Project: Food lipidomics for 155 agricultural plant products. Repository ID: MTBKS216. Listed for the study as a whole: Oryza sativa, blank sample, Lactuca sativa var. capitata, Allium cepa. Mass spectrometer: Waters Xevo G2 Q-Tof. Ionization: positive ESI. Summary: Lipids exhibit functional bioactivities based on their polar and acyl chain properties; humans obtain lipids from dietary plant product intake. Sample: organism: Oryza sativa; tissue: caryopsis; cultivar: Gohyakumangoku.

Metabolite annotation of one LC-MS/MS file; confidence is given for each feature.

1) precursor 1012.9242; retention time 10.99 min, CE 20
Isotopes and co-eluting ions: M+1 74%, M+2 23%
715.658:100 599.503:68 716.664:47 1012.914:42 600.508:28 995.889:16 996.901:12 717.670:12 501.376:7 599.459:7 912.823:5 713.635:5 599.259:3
Lipid: TG 62:4 (C65H118O6, [M+NH4]+).
Peaks: 996.901 = C64H118NO6+ (loss of CH4); 715.658 = C47H87O4+; 599.503 = C39H67O4+; 501.376 = C35H49O2+

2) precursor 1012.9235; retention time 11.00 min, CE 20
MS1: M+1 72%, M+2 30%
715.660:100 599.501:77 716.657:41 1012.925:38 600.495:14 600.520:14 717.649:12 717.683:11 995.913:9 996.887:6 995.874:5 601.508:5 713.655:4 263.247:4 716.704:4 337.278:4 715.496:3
The ion is C65H122NO6+.
Peaks: 1012.925 = C65H122NO6+ precursor; 996.887 = C64H118NO6+ (loss of CH4); 716.657 = C46H86NO4+; 715.660 = C47H87O4+; 600.520 = C35H70NO6+; 600.495 = C38H66NO4+; 599.501 = C39H67O4+

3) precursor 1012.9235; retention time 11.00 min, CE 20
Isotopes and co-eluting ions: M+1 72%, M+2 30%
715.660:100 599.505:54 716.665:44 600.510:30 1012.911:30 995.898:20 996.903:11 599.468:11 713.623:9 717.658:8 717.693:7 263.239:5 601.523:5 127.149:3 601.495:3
[M+NH4]+ of TG 62:4, C65H118O6 (rule-based lipid annotation).
Peaks: 996.903 = C64H118NO6+ (loss of CH4); 995.898 = C65H119O6+ (loss of NH3); 715.660 = C47H87O4+; 601.523 = C39H69O4+; 599.505 = C39H67O4+; 263.239 = C18H31O+

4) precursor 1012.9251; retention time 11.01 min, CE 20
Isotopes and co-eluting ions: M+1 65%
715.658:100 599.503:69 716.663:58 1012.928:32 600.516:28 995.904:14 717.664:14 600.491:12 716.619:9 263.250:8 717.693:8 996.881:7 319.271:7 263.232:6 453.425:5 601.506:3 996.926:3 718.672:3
The ion is C65H122NO6+. Likely class: Glycerolipids.
Peaks: 1012.928 = C65H122NO6+ precursor; 995.904 = C65H119O6+ (loss of NH3); 716.619 = C45H82NO5+; 715.658 = C47H87O4+; 600.516 = C35H70NO6+; 599.503 = C39H67O4+

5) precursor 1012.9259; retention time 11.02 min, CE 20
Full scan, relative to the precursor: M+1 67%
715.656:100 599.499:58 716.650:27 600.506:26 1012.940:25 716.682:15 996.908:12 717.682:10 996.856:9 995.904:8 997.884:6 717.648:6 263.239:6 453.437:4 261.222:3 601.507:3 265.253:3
The ion is C65H122NO6+. Likely class: Glycerolipids.
Peaks: 995.904 = C65H119O6+ (loss of NH3); 716.682 = C43H90NO6+; 716.650 = C46H86NO4+; 715.656 = C47H87O4+; 599.499 = C39H67O4+

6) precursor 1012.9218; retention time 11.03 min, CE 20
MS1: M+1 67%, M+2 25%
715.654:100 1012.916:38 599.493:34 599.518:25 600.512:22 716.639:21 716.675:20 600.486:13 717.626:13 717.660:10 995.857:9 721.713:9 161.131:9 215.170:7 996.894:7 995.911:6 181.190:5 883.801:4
The ion is C65H122NO6+. Likely class: Glycerolipids.
Peaks: 1012.916 = C65H122NO6+ precursor; 996.894 = C64H118NO6+ (loss of CH4); 721.713 = C47H93O4+; 716.675 = C43H90NO6+; 715.654 = C47H87O4+; 161.131 = C12H17+

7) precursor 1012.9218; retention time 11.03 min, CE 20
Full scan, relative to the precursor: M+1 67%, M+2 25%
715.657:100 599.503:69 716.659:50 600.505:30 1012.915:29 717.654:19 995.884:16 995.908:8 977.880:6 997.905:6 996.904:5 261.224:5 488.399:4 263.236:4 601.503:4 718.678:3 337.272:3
The ion is C65H122NO6+. Likely class: Glycerolipids.
Peaks: 1012.915 = C65H122NO6+ precursor; 995.908 = C65H119O6+ (loss of NH3); 715.657 = C47H87O4+; 599.503 = C39H67O4+; 263.236 = C18H31O+

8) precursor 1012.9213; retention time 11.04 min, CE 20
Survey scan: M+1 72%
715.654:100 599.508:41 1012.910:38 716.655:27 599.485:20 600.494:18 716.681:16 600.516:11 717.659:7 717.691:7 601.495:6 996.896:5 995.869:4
The ion is C65H122NO6+. Likely class: Glycerolipids.
Peaks: 996.896 = C64H118NO6+ (loss of CH4); 716.681 = C43H90NO6+; 715.654 = C47H87O4+; 600.516 = C35H70NO6+; 600.494 = C38H66NO4+; 599.508 = C39H67O4+

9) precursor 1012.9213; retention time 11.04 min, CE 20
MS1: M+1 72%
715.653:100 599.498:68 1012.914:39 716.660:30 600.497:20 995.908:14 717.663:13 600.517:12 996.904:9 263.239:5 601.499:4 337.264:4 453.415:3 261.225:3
The ion is C65H122NO6+. Likely class: Glycerolipids.
Peaks: 995.908 = C65H119O6+ (loss of NH3); 716.660 = C46H86NO4+; 600.517 = C35H70NO6+; 600.497 = C38H66NO4+; 263.239 = C18H31O+

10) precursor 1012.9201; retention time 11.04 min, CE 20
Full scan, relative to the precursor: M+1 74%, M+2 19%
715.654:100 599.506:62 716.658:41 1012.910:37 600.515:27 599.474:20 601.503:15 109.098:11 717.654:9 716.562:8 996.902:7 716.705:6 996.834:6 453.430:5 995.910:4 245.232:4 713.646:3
The ion is C65H122NO6+. Likely class: Glycerolipids.
Peaks: 996.902 = C64H118NO6+ (loss of CH4); 600.515 = C35H70NO6+; 599.506 = C39H67O4+; 453.430 = C29H57O3+

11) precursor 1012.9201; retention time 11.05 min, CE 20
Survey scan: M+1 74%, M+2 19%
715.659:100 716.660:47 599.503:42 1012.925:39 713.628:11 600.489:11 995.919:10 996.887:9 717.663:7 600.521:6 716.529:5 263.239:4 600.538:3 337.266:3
The ion is C65H122NO6+. Likely class: Glycerolipids.
Peaks: 1012.925 = C65H122NO6+ precursor; 996.887 = C64H118NO6+ (loss of CH4); 715.659 = C47H87O4+; 600.521 = C35H70NO6+; 599.503 = C39H67O4+

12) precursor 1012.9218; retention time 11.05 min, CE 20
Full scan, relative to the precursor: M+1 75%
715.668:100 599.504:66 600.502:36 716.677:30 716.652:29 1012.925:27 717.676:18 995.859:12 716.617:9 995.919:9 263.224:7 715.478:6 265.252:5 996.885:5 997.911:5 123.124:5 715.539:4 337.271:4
The ion is C65H122NO6+. Likely class: Glycerolipids.
Peaks: 1012.925 = C65H122NO6+ precursor; 717.676 = C47H89O4+; 716.677 = C43H90NO6+; 716.652 = C46H86NO4+; 716.617 = C45H82NO5+; 600.502 = C38H66NO4+; 599.504 = C39H67O4+; 265.252 = C18H33O+

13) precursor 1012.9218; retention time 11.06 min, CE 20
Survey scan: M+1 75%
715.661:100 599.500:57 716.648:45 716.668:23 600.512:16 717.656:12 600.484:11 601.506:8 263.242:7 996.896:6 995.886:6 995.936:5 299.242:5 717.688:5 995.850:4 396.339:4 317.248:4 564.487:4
triacylglycerol; TG 62:4; C65H118O6; [M+NH4]+. Only the total of carbons and double bonds is known.
Peaks: 996.896 = C64H118NO6+ (loss of CH4); 715.661 = C47H87O4+; 599.500 = C39H67O4+; 317.248 = C21H33O2+

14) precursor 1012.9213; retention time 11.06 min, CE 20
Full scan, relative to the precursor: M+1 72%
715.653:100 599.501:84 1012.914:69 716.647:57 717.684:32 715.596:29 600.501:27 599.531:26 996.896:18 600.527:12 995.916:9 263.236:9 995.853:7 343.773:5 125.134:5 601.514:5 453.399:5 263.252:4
Level 4: C65H122NO6+.
Peaks: 996.896 = C64H118NO6+ (loss of CH4); 601.514 = C39H69O4+; 600.501 = C38H66NO4+; 599.501 = C39H67O4+; 263.236 = C18H31O+

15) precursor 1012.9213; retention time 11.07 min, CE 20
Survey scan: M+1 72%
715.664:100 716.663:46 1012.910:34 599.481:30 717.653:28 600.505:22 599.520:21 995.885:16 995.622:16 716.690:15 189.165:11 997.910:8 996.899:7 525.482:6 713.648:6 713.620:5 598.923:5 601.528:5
Ion formula probably C65H122NO6+.
Peaks: 996.899 = C64H118NO6+ (loss of CH4); 716.690 = C47H90NO3+; 715.664 = C47H87O4+; 713.648 = C47H85O4+; 599.520 = C36H71O6+; 189.165 = C14H21+

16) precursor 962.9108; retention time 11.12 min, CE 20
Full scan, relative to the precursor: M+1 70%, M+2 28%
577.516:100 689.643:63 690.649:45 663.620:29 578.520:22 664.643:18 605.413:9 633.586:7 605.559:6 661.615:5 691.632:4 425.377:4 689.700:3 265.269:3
The ion is C61H120NO6+. Likely class: Glycerolipids.
Peaks: 689.643 = C45H85O4+; 661.615 = C43H81O4+; 633.586 = C41H77O4+; 577.516 = C37H69O4+

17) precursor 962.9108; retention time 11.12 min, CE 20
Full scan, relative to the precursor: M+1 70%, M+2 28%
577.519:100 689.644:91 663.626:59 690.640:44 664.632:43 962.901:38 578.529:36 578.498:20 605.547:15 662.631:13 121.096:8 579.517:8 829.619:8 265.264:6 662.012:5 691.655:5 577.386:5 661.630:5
The ion is C61H120NO6+. Likely class: Glycerolipids.
Peaks: 962.901 = C61H120NO6+ precursor; 691.655 = C45H87O4+; 690.640 = C44H84NO4+; 689.644 = C45H85O4+; 663.626 = C43H83O4+; 605.547 = C39H73O4+; 577.519 = C37H69O4+

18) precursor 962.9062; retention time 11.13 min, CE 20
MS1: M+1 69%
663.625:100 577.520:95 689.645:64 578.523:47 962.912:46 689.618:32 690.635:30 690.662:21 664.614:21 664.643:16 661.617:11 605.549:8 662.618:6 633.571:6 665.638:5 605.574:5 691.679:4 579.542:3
The ion is C61H120NO6+. Likely class: Glycerolipids.
Peaks: 962.912 = C61H120NO6+ precursor; 690.635 = C44H84NO4+; 689.645 = C45H85O4+; 663.625 = C43H83O4+; 661.617 = C43H81O4+; 605.549 = C39H73O4+; 577.520 = C37H69O4+

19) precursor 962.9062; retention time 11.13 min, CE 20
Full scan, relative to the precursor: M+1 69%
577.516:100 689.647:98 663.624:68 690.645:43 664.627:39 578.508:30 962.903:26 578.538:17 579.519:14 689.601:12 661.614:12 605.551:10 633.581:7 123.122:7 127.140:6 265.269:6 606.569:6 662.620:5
The ion is C61H120NO6+. Likely class: Glycerolipids.
Peaks: 962.903 = C61H120NO6+ precursor; 690.645 = C44H84NO4+; 689.647 = C45H85O4+; 664.627 = C42H82NO4+; 663.624 = C43H83O4+; 661.614 = C43H81O4+; 633.581 = C41H77O4+; 605.551 = C39H73O4+; 577.516 = C37H69O4+

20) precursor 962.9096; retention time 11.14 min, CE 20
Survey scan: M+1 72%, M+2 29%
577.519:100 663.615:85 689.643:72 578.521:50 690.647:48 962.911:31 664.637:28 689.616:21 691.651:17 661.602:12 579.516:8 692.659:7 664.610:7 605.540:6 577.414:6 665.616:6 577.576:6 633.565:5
The ion is C61H120NO6+. Likely class: Glycerolipids.
Peaks: 962.911 = C61H120NO6+ precursor; 692.659 = C44H86NO4+; 689.643 = C45H85O4+; 577.519 = C37H69O4+
